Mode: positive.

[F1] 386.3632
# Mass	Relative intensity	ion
297.2793	100	C19H37O2+ (C4H11NO lost)
325.3299	14
386.3622	28	C23H48NO3+ (precursor)
Identity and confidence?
Ion formula C23H48NO3+; adduct and structure open. Class: Fatty Acyls. RT 10.4 min.

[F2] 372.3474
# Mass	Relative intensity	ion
88.0758	100	C4H10NO+
106.0864	28	C4H12NO2+
283.2634	16	C18H35O2+ (C4H11NO lost)
311.2948	47	C20H39O2+ (C2H7NO lost)
327.3360	6
372.3477	48	C22H46NO3+ (precursor)
Best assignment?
Ion formula C22H46NO3+; adduct and structure open. Class: Fatty Acyls. RT 10.4 min.

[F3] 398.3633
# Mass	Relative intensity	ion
81.0702	6	C6H9+
83.0858	5	C6H11+
95.0857	6	C7H11+
97.1013	5	C7H13+
99.0442	20	C5H7O2+
107.0857	4	C8H11+
121.1013	9	C9H13+
135.1170	5	C10H15+
247.2425	4
309.2793	100	C20H37O2+ (C4H11NO lost)
398.3635	53	C24H48NO3+ (precursor)
Best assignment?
Ion C24H48NO3+, likely [M]+ of C24H48NO3; structure open. Class: Fatty Acyls. RT 10.5 min.
Ranked candidates for C24H48NO3 [M]+: CCCCCCCCC=CCCCCCCCC(=O)OCC[N+](C)(C)CCO: 0.30; not listed: 0.70

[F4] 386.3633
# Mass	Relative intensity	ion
102.0915	100	C5H12NO+
120.1021	11	C5H14NO2+
297.2793	16	C19H37O2+ (C4H11NO lost)
311.2949	60	C20H39O2+ (C3H9NO lost)
325.3301	7
368.3896	7
386.3619	74	C23H48NO3+ (precursor)
What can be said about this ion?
Ion C23H48NO3+, likely [M+H]+ of C23H47NO3; structure open. Class: Fatty Acyls. RT 10.8 min.
Ranked candidates for C23H47NO3 [M+H]+: 2-[2-hydroxyethyl(methyl)amino]ethyl octadecanoate, CCCCCCCCCCCCCCCCCC(=O)OCCN(C)CCO: 0.15; CCCCCCCCCCCCCCCCCC(=O)N(CCO)CC(C)O (in silico): 0.03; not listed: 0.82

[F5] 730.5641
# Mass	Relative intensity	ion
81.0702	8	C6H9+
83.0858	5	C6H11+
86.0967	3
91.0545	3	C7H7+
93.0698	4	C7H9+
95.0856	10	C7H11+
97.1013	4	C7H13+
100.1123	7	C6H14N+
107.0857	2	C8H11+
109.1018	5	C8H13+
121.1013	4	C9H13+
135.1169	4	C10H15+
144.1022	7	C7H14NO2+
149.1326	2	C11H17+
162.0764	2	C6H12NO4+
184.0736	30
236.1497	10	C10H22NO5+
446.3501	4
472.3642	2	C26H50NO6+
589.5206	31	C38H69O4+
643.4916	4
730.5624	100	C44H76NO7+ (precursor)
Best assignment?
[M+H]+ of DGTS 34:5, C44H75NO7 (rule-based lipid annotation). Sum composition; the individual chains are not resolved. RT 10.8 min.

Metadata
Mass spectrometer: Q Exactive
Run type: blank
Title: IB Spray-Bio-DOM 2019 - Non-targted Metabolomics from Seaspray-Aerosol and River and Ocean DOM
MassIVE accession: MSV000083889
